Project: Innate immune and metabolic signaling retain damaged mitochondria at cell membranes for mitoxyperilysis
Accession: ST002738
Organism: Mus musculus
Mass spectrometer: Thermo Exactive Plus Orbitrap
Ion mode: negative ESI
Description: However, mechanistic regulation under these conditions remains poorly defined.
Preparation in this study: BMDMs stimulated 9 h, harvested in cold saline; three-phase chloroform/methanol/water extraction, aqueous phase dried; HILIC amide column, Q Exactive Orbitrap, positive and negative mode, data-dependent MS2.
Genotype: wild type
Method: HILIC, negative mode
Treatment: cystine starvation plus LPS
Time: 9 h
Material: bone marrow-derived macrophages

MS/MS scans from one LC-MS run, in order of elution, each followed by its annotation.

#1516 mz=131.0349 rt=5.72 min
59.0133 6 <C2H3O2-> | 73.0291 5 <C3H5O2-> | 85.0292 11 <C4H5O2-> | 85.0656 20 | 87.0449 100 <C4H7O2-> | 113.0244 5 <C5H5O3-> | 113.0607 19 | 131.0349 43 <C5H7O4- (precursor)>
Identity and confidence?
Ion formula C5H7O4-; adduct and structure open. (p = 1.00)

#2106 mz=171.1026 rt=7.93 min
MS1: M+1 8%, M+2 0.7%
96.9599 3 | 111.0814 1 <C7H11O-> | 125.0971 1 <C8H13O-> | 127.1128 5 <C8H15O-> | 153.0925 2 <C9H13O2-> | 171.1027 100 <C9H15O3- (precursor)>
What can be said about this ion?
Ion formula C9H15O3-; adduct and structure open. (p = 1.00)

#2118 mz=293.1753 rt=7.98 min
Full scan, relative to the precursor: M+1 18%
71.0134 6 <C3H3O2-> | 96.9600 8 | 129.0558 4 <C6H9O3-> | 220.1469 42 <C14H20O2-•> | 221.1546 100 <C14H21O2-> | 236.1053 84 <C13H16O4-•> | 293.1791 26 <C17H25O4- (precursor)>
What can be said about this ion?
Likely formula C17H26O4 ([M-H]-, ion C17H25O4-). (p = 0.98).
Candidates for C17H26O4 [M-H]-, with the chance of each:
  0.37 CC(C)(C)C1=CC(O)(CCC(=O)O)C=C(C(C)(C)C)C1=O
  0.04 CCOC(=O)C1=CC(O)(C(C)(C)C)C(=O)C(C(C)(C)C)=C1
  0.04 (3,5-ditert-butyl-4-hydroxyphenyl) 3-hydroxypropanoate, CC(C)(C)c1cc(OC(=O)CCO)cc(C(C)(C)C)c1O
  0.55 none of these
